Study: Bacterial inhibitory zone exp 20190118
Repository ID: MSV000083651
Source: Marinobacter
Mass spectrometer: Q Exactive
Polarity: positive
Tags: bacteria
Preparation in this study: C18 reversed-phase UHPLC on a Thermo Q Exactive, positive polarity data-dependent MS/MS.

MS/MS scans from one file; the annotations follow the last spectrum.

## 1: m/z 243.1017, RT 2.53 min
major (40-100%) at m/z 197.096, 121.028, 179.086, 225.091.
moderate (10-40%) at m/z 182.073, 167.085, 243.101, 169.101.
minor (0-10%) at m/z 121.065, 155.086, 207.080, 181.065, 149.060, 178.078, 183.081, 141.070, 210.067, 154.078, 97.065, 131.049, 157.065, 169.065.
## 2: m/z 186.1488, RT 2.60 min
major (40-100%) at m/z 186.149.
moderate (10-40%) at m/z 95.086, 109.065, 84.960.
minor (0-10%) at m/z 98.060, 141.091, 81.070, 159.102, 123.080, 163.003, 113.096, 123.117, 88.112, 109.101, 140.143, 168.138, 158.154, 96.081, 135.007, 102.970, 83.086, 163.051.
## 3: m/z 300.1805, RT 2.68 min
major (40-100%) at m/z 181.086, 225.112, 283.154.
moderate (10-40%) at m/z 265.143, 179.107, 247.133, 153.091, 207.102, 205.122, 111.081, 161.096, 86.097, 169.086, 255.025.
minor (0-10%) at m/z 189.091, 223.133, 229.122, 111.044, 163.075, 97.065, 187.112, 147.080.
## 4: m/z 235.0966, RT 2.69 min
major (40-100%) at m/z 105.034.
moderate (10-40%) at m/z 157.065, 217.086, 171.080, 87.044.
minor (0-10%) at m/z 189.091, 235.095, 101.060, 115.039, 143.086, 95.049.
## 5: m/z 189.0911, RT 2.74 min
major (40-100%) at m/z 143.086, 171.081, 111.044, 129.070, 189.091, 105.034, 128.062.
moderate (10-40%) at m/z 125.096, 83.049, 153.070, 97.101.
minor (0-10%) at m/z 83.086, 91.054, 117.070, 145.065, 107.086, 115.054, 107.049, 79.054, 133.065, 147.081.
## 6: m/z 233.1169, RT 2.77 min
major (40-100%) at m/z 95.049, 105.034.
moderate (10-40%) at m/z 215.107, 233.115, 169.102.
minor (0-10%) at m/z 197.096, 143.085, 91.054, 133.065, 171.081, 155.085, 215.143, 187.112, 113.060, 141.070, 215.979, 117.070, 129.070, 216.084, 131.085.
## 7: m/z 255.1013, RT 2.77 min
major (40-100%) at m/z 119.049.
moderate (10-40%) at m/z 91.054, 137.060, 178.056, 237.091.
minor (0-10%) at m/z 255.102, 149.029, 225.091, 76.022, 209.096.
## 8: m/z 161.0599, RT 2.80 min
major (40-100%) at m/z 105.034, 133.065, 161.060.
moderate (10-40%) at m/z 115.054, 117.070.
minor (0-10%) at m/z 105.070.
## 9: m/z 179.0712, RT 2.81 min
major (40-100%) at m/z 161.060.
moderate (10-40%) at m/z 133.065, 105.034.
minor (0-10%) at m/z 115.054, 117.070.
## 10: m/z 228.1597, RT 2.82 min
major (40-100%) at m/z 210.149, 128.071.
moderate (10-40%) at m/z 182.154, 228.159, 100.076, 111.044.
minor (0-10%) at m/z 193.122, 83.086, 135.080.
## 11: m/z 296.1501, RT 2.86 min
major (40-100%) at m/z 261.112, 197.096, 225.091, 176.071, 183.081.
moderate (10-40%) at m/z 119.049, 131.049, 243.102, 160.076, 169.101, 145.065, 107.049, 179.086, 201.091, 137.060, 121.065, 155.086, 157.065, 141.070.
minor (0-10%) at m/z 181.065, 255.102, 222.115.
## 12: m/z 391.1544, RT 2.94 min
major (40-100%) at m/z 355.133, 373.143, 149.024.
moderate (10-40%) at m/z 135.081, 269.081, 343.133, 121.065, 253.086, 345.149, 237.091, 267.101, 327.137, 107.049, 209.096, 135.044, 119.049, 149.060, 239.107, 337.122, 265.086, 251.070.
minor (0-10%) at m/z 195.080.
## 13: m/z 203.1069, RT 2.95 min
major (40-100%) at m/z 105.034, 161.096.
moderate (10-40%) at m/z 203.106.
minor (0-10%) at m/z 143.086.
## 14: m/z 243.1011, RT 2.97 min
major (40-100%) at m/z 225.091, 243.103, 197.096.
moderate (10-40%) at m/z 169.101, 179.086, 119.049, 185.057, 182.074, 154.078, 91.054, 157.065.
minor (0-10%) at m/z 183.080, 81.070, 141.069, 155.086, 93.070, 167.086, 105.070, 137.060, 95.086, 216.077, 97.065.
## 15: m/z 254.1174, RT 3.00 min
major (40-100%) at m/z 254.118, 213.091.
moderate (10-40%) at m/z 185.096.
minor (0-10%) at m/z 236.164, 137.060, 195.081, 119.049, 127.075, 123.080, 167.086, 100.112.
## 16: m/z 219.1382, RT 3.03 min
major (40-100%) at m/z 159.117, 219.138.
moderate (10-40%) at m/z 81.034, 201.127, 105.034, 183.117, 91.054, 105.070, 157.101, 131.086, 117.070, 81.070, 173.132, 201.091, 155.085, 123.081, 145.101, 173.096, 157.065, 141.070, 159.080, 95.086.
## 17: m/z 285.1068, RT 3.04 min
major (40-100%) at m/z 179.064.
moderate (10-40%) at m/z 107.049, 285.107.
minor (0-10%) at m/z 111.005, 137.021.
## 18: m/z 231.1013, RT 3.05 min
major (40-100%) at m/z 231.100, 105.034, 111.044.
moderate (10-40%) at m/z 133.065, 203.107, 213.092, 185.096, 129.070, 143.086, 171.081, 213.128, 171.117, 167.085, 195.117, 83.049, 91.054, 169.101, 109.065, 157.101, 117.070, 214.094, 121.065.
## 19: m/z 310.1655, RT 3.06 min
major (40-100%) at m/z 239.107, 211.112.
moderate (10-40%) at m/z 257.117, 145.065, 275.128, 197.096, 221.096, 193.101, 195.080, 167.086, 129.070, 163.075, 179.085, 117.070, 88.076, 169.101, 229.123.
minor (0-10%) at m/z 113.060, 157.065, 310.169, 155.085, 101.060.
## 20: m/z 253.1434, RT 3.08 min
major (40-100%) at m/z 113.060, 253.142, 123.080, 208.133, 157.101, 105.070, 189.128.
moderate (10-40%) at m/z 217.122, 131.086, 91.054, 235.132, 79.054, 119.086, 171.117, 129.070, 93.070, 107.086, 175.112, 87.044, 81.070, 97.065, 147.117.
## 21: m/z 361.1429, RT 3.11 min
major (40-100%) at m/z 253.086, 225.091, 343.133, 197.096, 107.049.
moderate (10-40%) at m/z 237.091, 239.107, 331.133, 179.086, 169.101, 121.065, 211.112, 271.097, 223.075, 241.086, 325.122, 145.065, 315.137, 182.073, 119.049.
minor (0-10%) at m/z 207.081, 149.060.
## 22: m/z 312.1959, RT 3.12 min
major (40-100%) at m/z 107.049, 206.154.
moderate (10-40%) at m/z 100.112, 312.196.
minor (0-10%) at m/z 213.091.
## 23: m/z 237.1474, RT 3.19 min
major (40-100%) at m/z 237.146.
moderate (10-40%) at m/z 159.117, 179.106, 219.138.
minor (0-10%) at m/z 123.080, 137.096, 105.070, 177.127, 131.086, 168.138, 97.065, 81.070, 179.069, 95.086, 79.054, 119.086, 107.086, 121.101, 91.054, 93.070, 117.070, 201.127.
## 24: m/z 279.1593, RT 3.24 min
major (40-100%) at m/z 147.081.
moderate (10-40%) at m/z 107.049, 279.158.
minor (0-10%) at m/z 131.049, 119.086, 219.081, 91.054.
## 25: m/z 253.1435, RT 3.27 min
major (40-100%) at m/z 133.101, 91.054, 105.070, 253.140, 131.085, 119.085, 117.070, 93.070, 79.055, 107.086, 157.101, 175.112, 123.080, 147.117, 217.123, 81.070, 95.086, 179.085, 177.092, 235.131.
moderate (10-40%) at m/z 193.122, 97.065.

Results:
1 (243.1017): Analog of 3,2'-Dihydroxychalcone (O=C(C=Cc1cccc(O)c1)c1ccccc1O); mass difference +2.0157, +H2. (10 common, 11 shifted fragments) That gives C15H14O3 ([M+H]+). Treat the relationship as a lead only.
Annotated peaks: 243.101 C15H15O3+ precursor | 225.091 C15H13O2+ | 207.080 C15H11O+ | 197.096 C14H13O+ | 183.081 C13H11O+ | 181.065 C13H9O+ | 179.086 C14H11+ | 169.101 C13H13+ | 167.085 C13H11+ | 155.086 C12H11+ | 149.060 C9H9O2+ | 131.049 C9H7O+ | 121.065 C8H9O+ | 121.028 C7H5O2+ | 97.065 C6H9O+
2 (186.1488): The ion is C10H20NO2+. Confidence 1.00.
Possible structures (probability): 0.15 Atagabalin, CC1CC(CN)(CC(=O)O)CC1C as [M+H]+ | 0.04 Geranic acid, CC(C)=CCCC(C)=CC(=O)O as [M+NH4]+ | 0.81 something else
Annotated peaks: 186.149 C10H20NO2+ precursor | 168.138 C10H18NO+ | 158.154 C9H20NO+ | 141.091 C8H13O2+ | 140.143 C9H18N+ | 123.117 C9H15+ | 123.080 C8H11O+ | 113.096 C7H13O+ | 109.101 C8H13+ | 109.065 C7H9O+ | 98.060 C5H8NO+ | 96.081 C6H10N+ | 95.086 C7H11+ | 88.112 C5H14N+ | 83.086 C6H11+ | 81.070 C6H9+
3 (300.1805): Ion C15H26NO5+, likely [M+NH4]+ of C15H22O5; structure open.
Annotated peaks: 283.154 C15H23O5+ | 265.143 C15H21O4+ | 247.133 C15H19O3+ | 229.122 C15H17O2+ | 225.112 C12H17O4+ | 223.133 C13H19O3+ | 207.102 C12H15O3+ | 205.122 C13H17O2+ | 189.091 C12H13O2+ | 187.112 C13H15O+ | 181.086 C10H13O3+ | 179.107 C11H15O2+ | 169.086 C9H13O3+ | 163.075 C10H11O2+ | 161.096 C11H13O+ | 153.091 C9H13O2+ | 147.080 C10H11O+ | 111.081 C7H11O+ | 111.044 C6H7O2+ | 97.065 C6H9O+
4 (235.0966): Ion C13H15O4+, likely [M+H]+ of C13H14O4; structure open. Confidence 0.74.
Possible structures for C13H14O4 [M+H]+ (probability): 0.10 5,7-dioxo-7-phenylheptanoic acid, O=C(O)CCCC(=O)CC(=O)c1ccccc1 | 0.05 5-[(1R)-1-hydroxy-3-oxo-3-phenylpropyl]oxolan-2-one, O=C1CCC(C(O)CC(=O)c2ccccc2)O1 | 0.85 something else
Annotated peaks: 235.095 C13H15O4+ precursor | 217.086 C13H13O3+ | 189.091 C12H13O2+ | 171.080 C12H11O+ | 157.065 C11H9O+ | 143.086 C11H11+ | 115.039 C5H7O3+ | 105.034 C7H5O+ | 101.060 C5H9O2+ | 95.049 C6H7O+ | 87.044 C4H7O2+
5 (189.0911): The ion is C12H13O2+.
Annotated peaks: 189.091 C12H13O2+ precursor | 171.081 C12H11O+ | 153.070 C12H9+ | 147.081 C10H11O+ | 145.065 C10H9O+ | 143.086 C11H11+ | 133.065 C9H9O+ | 129.070 C10H9+ | 117.070 C9H9+ | 115.054 C9H7+ | 111.044 C6H7O2+ | 107.086 C8H11+ | 107.049 C7H7O+ | 105.034 C7H5O+ | 91.054 C7H7+ | 83.049 C5H7O+ | 79.054 C6H7+
6 (233.1169): The ion is C14H17O3+. Likely class: Organooxygen compounds. Confidence 1.00.
Annotated peaks: 215.107 C14H15O2+ | 197.096 C14H13O+ | 187.112 C13H15O+ | 171.081 C12H11O+ | 169.102 C13H13+ | 155.085 C12H11+ | 143.085 C11H11+ | 141.070 C11H9+ | 133.065 C9H9O+ | 131.085 C10H11+ | 129.070 C10H9+ | 117.070 C9H9+ | 113.060 C6H9O2+ | 105.034 C7H5O+ | 95.049 C6H7O+ | 91.054 C7H7+
7 (255.1013): The ion is C16H15O3+. Confidence 1.00.
Annotated peaks: 255.102 C16H15O3+ precursor | 237.091 C16H13O2+ | 225.091 C15H13O2+ | 209.096 C15H13O+ | 137.060 C8H9O2+ | 119.049 C8H7O+ | 91.054 C7H7+
8 (161.0599): The ion is C10H9O2+. Confidence 1.00.
Annotated peaks: 161.060 C10H9O2+ precursor | 133.065 C9H9O+ | 117.070 C9H9+ | 115.054 C9H7+ | 105.070 C8H9+ | 105.034 C7H5O+
9 (179.0712): Unknown.
10 (228.1597): Ion C12H22NO3+, likely [M+H]+ of C12H21NO3; structure open.
Possible structures for C12H21NO3 [M+H]+ (probability): 0.10 6-(cyclohexylamino)-6-oxohexanoic acid, O=C(O)CCCCC(=O)NC1CCCCC1 | 0.90 something else
Annotated peaks: 228.159 C12H22NO3+ precursor | 210.149 C12H20NO2+ | 193.122 C12H17O2+ | 182.154 C11H20NO+ | 135.080 C9H11O+ | 128.071 C6H10NO2+ | 111.044 C6H7O2+ | 100.076 C5H10NO+ | 83.086 C6H11+
11 (296.1501): The ion is C15H22NO5+.
Annotated peaks: 261.112 C15H17O4+ | 243.102 C15H15O3+ | 225.091 C15H13O2+ | 201.091 C13H13O2+ | 197.096 C14H13O+ | 183.081 C13H11O+ | 181.065 C13H9O+ | 179.086 C14H11+ | 176.071 C10H10NO2+ | 169.101 C13H13+ | 160.076 C10H10NO+ | 157.065 C11H9O+ | 155.086 C12H11+ | 145.065 C10H9O+ | 141.070 C11H9+ | 137.060 C8H9O2+ | 131.049 C9H7O+ | 121.065 C8H9O+ | 119.049 C8H7O+ | 107.049 C7H7O+
12 (391.1544): Ion C24H23O5+, likely [M+H]+ of C24H22O5; structure open.
Annotated peaks: 373.143 C24H21O4+ | 355.133 C24H19O3+ | 345.149 C23H21O3+ | 343.133 C23H19O3+ | 337.122 C24H17O2+ | 327.137 C23H19O2+ | 269.081 C16H13O4+ | 267.101 C17H15O3+ | 265.086 C17H13O3+ | 253.086 C16H13O3+ | 251.070 C16H11O3+ | 239.107 C16H15O2+ | 237.091 C16H13O2+ | 209.096 C15H13O+ | 195.080 C14H11O+ | 149.060 C9H9O2+ | 149.024 C8H5O3+ | 135.081 C9H11O+ | 135.044 C8H7O2+ | 121.065 C8H9O+ | 119.049 C8H7O+ | 107.049 C7H7O+
13 (203.1069): The ion is C13H15O2+.
Annotated peaks: 203.106 C13H15O2+ precursor | 161.096 C11H13O+ | 143.086 C11H11+ | 105.034 C7H5O+
14 (243.1011): The ion is C15H15O3+.
Annotated peaks: 243.103 C15H15O3+ precursor | 225.091 C15H13O2+ | 197.096 C14H13O+ | 183.080 C13H11O+ | 179.086 C14H11+ | 169.101 C13H13+ | 167.086 C13H11+ | 157.065 C11H9O+ | 155.086 C12H11+ | 141.069 C11H9+ | 137.060 C8H9O2+ | 119.049 C8H7O+ | 105.070 C8H9+ | 97.065 C6H9O+ | 95.086 C7H11+ | 93.070 C7H9+ | 91.054 C7H7+ | 81.070 C6H9+
15 (254.1174): The ion is C16H16NO2+.
Annotated peaks: 254.118 C16H16NO2+ precursor | 213.091 C14H13O2+ | 195.081 C14H11O+ | 185.096 C13H13O+ | 167.086 C13H11+ | 137.060 C8H9O2+ | 127.075 C7H11O2+ | 123.080 C8H11O+ | 119.049 C8H7O+
16 (219.1382): The ion is C14H19O2+.
Annotated peaks: 219.138 C14H19O2+ precursor | 201.127 C14H17O+ | 183.117 C14H15+ | 173.132 C13H17+ | 173.096 C12H13O+ | 159.117 C12H15+ | 159.080 C11H11O+ | 157.101 C12H13+ | 157.065 C11H9O+ | 155.085 C12H11+ | 145.101 C11H13+ | 141.070 C11H9+ | 131.086 C10H11+ | 123.081 C8H11O+ | 117.070 C9H9+ | 105.070 C8H9+ | 105.034 C7H5O+ | 95.086 C7H11+ | 91.054 C7H7+ | 81.070 C6H9+ | 81.034 C5H5O+
17 (285.1068): Ion C16H17N2OS+, likely [M+H]+ of C16H16N2OS; structure open.
Annotated peaks: 285.107 C16H17N2OS+ precursor | 179.064 C9H11N2S+ | 107.049 C7H7O+
18 (231.1013): The ion is C14H15O3+.
Annotated peaks: 231.100 C14H15O3+ precursor | 213.092 C14H13O2+ | 203.107 C13H15O2+ | 185.096 C13H13O+ | 171.081 C12H11O+ | 169.101 C13H13+ | 167.085 C13H11+ | 157.101 C12H13+ | 143.086 C11H11+ | 133.065 C9H9O+ | 129.070 C10H9+ | 121.065 C8H9O+ | 117.070 C9H9+ | 111.044 C6H7O2+ | 109.065 C7H9O+ | 105.034 C7H5O+ | 91.054 C7H7+ | 83.049 C5H7O+
19 (310.1655): Ion C16H24NO5+, likely [M+NH4]+ of C16H20O5; structure open.
Annotated peaks: 275.128 C16H19O4+ | 257.117 C16H17O3+ | 239.107 C16H15O2+ | 229.123 C15H17O2+ | 221.096 C16H13O+ | 211.112 C15H15O+ | 197.096 C14H13O+ | 195.080 C14H11O+ | 193.101 C15H13+ | 179.085 C14H11+ | 169.101 C13H13+ | 167.086 C13H11+ | 163.075 C10H11O2+ | 157.065 C11H9O+ | 155.085 C12H11+ | 145.065 C10H9O+ | 129.070 C10H9+ | 117.070 C9H9+ | 113.060 C6H9O2+ | 101.060 C5H9O2+
20 (253.1434): Ion C14H21O4+, likely [M+H]+ of C14H20O4; structure open. Confidence 0.94.
Annotated peaks: 253.142 C14H21O4+ precursor | 235.132 C14H19O3+ | 217.122 C14H17O2+ | 189.128 C13H17O+ | 175.112 C12H15O+ | 171.117 C13H15+ | 157.101 C12H13+ | 147.117 C11H15+ | 131.086 C10H11+ | 129.070 C10H9+ | 123.080 C8H11O+ | 119.086 C9H11+ | 113.060 C6H9O2+ | 107.086 C8H11+ | 105.070 C8H9+ | 97.065 C6H9O+ | 93.070 C7H9+ | 91.054 C7H7+ | 87.044 C4H7O2+ | 81.070 C6H9+ | 79.054 C6H7+
21 (361.1429): The ion is C23H21O4+. Possibly formed in the source. Confidence 0.99.
Annotated peaks: 343.133 C23H19O3+ | 331.133 C22H19O3+ | 325.122 C23H17O2+ | 315.137 C22H19O2+ | 271.097 C16H15O4+ | 253.086 C16H13O3+ | 241.086 C15H13O3+ | 239.107 C16H15O2+ | 237.091 C16H13O2+ | 225.091 C15H13O2+ | 223.075 C15H11O2+ | 211.112 C15H15O+ | 207.081 C15H11O+ | 197.096 C14H13O+ | 179.086 C14H11+ | 169.101 C13H13+ | 149.060 C9H9O2+ | 145.065 C10H9O+ | 121.065 C8H9O+ | 119.049 C8H7O+ | 107.049 C7H7O+
22 (312.1959): Ion C20H26NO2+, likely [M+H]+ of C20H25NO2; structure open.
Annotated peaks: 312.196 C20H26NO2+ precursor | 213.091 C14H13O2+ | 206.154 C13H20NO+ | 107.049 C7H7O+ | 100.112 C6H14N+
23 (237.1474): The ion is C14H21O3+. Confidence 1.00.
Possible structures for C14H20O3 [M+H]+ (probability): 0.10 CC(=O)C=C(C)C12OOC(C=C1C)CC2(C)C | 0.90 something else
Annotated peaks: 237.146 C14H21O3+ precursor | 219.138 C14H19O2+ | 201.127 C14H17O+ | 179.106 C11H15O2+ | 179.069 C10H11O3+ | 177.127 C12H17O+ | 159.117 C12H15+ | 137.096 C9H13O+ | 131.086 C10H11+ | 123.080 C8H11O+ | 121.101 C9H13+ | 119.086 C9H11+ | 117.070 C9H9+ | 107.086 C8H11+ | 105.070 C8H9+ | 97.065 C6H9O+ | 95.086 C7H11+ | 93.070 C7H9+ | 91.054 C7H7+ | 81.070 C6H9+ | 79.054 C6H7+
24 (279.1593): The ion is C16H23O4+. Confidence 1.00.
Annotated peaks: 279.158 C16H23O4+ precursor | 147.081 C10H11O+ | 131.049 C9H7O+ | 119.086 C9H11+ | 107.049 C7H7O+ | 91.054 C7H7+
25 (253.1435): Not annotated.
